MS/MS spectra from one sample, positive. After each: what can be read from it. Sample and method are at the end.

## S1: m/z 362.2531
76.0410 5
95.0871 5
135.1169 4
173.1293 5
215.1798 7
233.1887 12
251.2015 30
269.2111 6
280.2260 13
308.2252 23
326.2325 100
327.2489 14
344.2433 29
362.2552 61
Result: Ion C18H36NO6+, likely [M+H]+ of C18H35NO6; structure open. Likely class: Carboxylic acids and derivatives. Retention 11.7 min.
Structure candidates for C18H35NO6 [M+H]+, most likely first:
  0.19 O=C(O)CNC(=O)CCCCCCCC(O)C(O)CCCCCCO (in silico)
  0.81 something else
Peak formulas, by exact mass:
  362.2552 = C18H36NO6+ precursor
  344.2433 = C18H34NO5+ (loss of H2O)
  326.2325 = C18H32NO4+ (loss of 2 H2O)
  280.2260 = C17H30NO2+ (loss of CH6O4)
  269.2111 = C16H29O3+ (loss of C2H7NO3)
  251.2015 = C16H27O2+ (loss of C2H9NO4)
  215.1798 = C16H23+ (loss of C2H13NO6)
  135.1169 = C10H15+

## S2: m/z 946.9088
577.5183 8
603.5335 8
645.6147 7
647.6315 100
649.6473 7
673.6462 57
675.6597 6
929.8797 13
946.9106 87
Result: Best ion formula, uncertain: C61H120NO5+. Retention 11.8 min.
Peak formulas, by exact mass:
  946.9106 = C61H120NO5+ precursor
  673.6462 = C45H85O3+
  649.6473 = C43H85O3+
  647.6315 = C43H83O3+
  645.6147 = C43H81O3+
  577.5183 = C37H69O4+

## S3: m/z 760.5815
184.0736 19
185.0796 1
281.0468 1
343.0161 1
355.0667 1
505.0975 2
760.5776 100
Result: phosphatidylcholine; PC 34:1; C42H82NO8P; [M+H]+. Retention 17.5 min.
Peak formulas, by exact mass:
  760.5776 = C42H83NO8P+ precursor
  184.0736 = C5H15NO4P+

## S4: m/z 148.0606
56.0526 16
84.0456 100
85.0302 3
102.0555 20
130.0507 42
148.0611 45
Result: [M+H]+ of C5H9NO4: glutamic acid, NC(CCC(=O)O)C(=O)O. Likely class: Carboxylic acids and derivatives. Retention 18.0 min.
Structure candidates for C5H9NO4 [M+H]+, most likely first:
  0.93 glutamic acid, NC(CCC(=O)O)C(=O)O
  0.07 something else
Peak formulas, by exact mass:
  148.0611 = C5H10NO4+ precursor
  130.0507 = C5H8NO3+ (loss of H2O)
  102.0555 = C4H8NO2+ (loss of CH2O2)
  84.0456 = C4H6NO+ (loss of CH2O2 + H2O)

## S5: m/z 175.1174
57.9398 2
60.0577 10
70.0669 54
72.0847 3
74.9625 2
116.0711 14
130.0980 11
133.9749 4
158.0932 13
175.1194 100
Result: Arginine, C6H14N4O2, [M+H]+, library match (level 2). SMILES N=C(N)NCCCC(N)C(=O)O. Retention 18.1 min.
Peak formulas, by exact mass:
  175.1194 = C6H15N4O2+ precursor
  158.0932 = C6H12N3O2+ (loss of NH3)
  130.0980 = C5H12N3O+ (loss of CH3NO)
  116.0711 = C5H10NO2+ (loss of CH5N3)

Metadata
Source: Homo sapiens
Study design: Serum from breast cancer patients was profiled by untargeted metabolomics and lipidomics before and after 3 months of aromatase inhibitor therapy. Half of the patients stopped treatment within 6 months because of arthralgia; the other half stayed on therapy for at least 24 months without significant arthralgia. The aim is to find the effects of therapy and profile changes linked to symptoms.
Sample: clinical group: stopped therapy within 6 months due to arthralgia; time: 3 months; treatment: aromatase inhibitor therapy; method: positive mode; material: serum
Title: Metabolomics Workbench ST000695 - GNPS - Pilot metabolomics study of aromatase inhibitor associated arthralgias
